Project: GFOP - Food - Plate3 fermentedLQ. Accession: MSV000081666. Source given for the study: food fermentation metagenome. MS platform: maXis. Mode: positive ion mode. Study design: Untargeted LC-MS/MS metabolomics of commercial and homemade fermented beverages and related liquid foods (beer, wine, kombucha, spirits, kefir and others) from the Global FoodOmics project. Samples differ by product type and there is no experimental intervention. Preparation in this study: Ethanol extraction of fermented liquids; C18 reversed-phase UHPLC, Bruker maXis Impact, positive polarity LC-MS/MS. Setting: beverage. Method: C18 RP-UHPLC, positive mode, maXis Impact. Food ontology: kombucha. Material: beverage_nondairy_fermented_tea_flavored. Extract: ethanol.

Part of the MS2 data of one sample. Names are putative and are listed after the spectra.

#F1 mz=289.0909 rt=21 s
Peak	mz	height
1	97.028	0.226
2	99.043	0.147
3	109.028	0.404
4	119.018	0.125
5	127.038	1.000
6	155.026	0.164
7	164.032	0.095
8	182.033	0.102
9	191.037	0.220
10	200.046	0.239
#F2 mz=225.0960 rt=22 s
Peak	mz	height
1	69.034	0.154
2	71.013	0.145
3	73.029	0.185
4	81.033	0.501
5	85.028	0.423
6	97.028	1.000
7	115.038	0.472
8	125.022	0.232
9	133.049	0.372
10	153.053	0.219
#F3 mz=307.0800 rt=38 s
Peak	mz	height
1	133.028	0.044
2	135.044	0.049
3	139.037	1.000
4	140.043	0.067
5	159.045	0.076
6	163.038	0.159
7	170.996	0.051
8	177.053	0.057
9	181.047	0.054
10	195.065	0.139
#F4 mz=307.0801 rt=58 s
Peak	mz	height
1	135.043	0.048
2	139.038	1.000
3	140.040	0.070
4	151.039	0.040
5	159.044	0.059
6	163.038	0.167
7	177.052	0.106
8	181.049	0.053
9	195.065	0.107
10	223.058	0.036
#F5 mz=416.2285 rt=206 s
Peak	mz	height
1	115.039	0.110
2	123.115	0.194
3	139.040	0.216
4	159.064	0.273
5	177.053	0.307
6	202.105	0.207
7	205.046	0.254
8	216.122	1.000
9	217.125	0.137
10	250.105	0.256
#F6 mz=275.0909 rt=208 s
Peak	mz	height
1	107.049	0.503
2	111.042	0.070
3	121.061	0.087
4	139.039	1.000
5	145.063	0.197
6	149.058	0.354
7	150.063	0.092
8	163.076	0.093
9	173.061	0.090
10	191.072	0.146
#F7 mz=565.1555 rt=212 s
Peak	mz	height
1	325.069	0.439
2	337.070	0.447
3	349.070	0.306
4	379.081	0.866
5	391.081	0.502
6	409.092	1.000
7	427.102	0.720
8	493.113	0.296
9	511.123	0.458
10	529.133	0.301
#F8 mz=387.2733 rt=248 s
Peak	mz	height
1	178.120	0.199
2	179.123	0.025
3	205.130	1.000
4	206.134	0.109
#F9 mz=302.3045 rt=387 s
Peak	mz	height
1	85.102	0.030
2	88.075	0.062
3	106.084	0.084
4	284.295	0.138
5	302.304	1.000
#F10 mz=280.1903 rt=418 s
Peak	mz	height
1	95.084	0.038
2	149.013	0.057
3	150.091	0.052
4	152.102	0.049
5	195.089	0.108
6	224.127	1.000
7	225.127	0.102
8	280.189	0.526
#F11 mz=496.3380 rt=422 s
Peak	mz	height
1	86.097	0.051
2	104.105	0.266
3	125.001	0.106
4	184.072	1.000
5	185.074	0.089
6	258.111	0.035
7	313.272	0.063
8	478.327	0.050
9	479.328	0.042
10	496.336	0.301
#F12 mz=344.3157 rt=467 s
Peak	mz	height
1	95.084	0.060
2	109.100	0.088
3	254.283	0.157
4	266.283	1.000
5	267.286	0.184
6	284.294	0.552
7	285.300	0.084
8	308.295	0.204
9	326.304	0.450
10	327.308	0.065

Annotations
F1 (289.0909): The ion is C12H17O8+.
Peaks: 97.028 = C5H5O2+ | 99.043 = C5H7O2+ | 109.028 = C6H5O2+ | 127.038 = C6H7O3+
F2 (225.0960): C8H17O7+; most likely C8H16O7 as [M+H]+. No structure assigned.
Structure candidates for C8H16O7 [M+H]+, most likely first: ethyl (2R,3S,4R,5R)-2,3,4,5,6-pentahydroxyhexanoate, CCOC(=O)C(O)C(O)C(O)C(O)CO (in silico), p=0.14 | 3-ethylperoxy-2,4,5,6-tetrahydroxyhexanal, CCOOC(C(O)C=O)C(O)C(O)CO, p=0.03 | CCOCC(O)C(O)C(O)C(O)C(=O)O (in silico), p=0.03 | something else, p=0.80
Peaks: 69.034 = C4H5O+ | 71.013 = C3H3O2+ | 73.029 = C3H5O2+ | 81.033 = C5H5O+ | 85.028 = C4H5O2+ | 97.028 = C5H5O2+ | 115.038 = C5H7O3+ | 125.022 = C6H5O3+ | 133.049 = C5H9O4+ | 153.053 = C8H9O3+
F3 (307.0800): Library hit: Epigallocatechin; C15H14O7; [M+H]+; c1(O)cc(C2Oc3cc(O)cc(O)c3CC2O)cc(O)c1O.
Peaks: 133.028 = C8H5O2+ | 135.044 = C8H7O2+ | 139.037 = C7H7O3+ | 159.045 = C10H7O2+ | 163.038 = C9H7O3+ | 177.053 = C10H9O3+ | 195.065 = C10H11O4+
F4 (307.0801): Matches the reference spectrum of Epigallocatechin. Formula C15H14O7, ion [M+H]+, structure Oc1cc(O)c2c(c1)OC(c1cc(O)c(O)c(O)c1)C(O)C2.
Peaks: 135.043 = C8H7O2+ | 139.038 = C7H7O3+ | 151.039 = C8H7O3+ | 159.044 = C10H7O2+ | 163.038 = C9H7O3+ | 177.052 = C10H9O3+ | 181.049 = C9H9O4+ | 195.065 = C10H11O4+ | 223.058 = C11H11O5+
F5 (416.2285): C20H34NO8+; most likely C20H33NO8 as [M+H]+. No structure assigned.
Structure candidates for C20H33NO8 [M+H]+, most likely first: COC(=O)CCC(=O)OCCN1C(C)(C)CC(OC(=O)CCC(=O)O)CC1(C)C (in silico), p=0.17 | something else, p=0.83
Peaks: 115.039 = C5H7O3+ | 123.115 = C9H15+ | 139.040 = C7H7O3+ | 159.064 = C7H11O4+ | 177.053 = C10H9O3+ | 202.105 = C9H16NO4+ | 216.122 = C10H18NO4+
F6 (275.0909): Level 2: Afzelechin | C15H14O5 | [M+H]+ | c1cc(C2Oc3cc(O)cc(O)c3CC2O)ccc1O.
Peaks: 107.049 = C7H7O+ hydroxybenzyl | 111.042 = C6H7O2+ | 139.039 = C7H7O3+ | 145.063 = C10H9O+ | 149.058 = C9H9O2+
F7 (565.1555): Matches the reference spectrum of Isoschaftoside. Formula C26H28O14, ion [M+H]+, structure O=c1cc(-c2ccc(O)cc2)oc2c(C3OC(CO)C(O)C(O)C3O)c(O)c(C3OCC(O)C(O)C3O)c(O)c12. (Phenylpropanoids and polyketides > Flavonoids).
Peaks: 325.069 = C18H13O6+ | 337.070 = C19H13O6+ | 409.092 = C15H21O13+ | 427.102 = C22H19O9+ | 493.113 = C26H21O10+ | 511.123 = C26H23O11+ | 529.133 = C26H25O12+
F8 (387.2733): The ion is C20H36N4NaO2+.
Peaks: 178.120 = C9H17NNaO+ | 205.130 = C10H18N2NaO+
F9 (302.3045): The ion is C18H40NO2+.
Peaks: 284.295 = C18H38NO+ | 302.304 = C18H40NO2+ precursor
F10 (280.1903): C16H26NO3+; most likely C16H25NO3 as [M+H]+. No structure assigned.
Peaks: 150.091 = C9H12NO+ | 224.127 = C12H18NO3+ | 280.189 = C16H26NO3+ precursor
F11 (496.3380): LPC 16:0, C24H50NO7P, [M+H]+; lysophosphatidylcholine by its class-specific fragments.
Peaks: 86.097 = C5H12N+ | 104.105 = C5H14NO+ | 184.072 = C5H15NO4P+ | 313.272 = C19H37O3+ | 478.327 = C24H49NO6P+ | 496.336 = C24H51NO7P+ precursor
F12 (344.3157): [M+H]+ of Cer 20:0;O2, C20H41NO3.
Peaks: 95.084 = C7H11+ | 109.100 = C8H13+ | 254.283 = C17H36N+ | 266.283 = C18H36N+ | 284.294 = C18H38NO+ | 308.295 = C20H38NO+ | 326.304 = C20H40NO2+
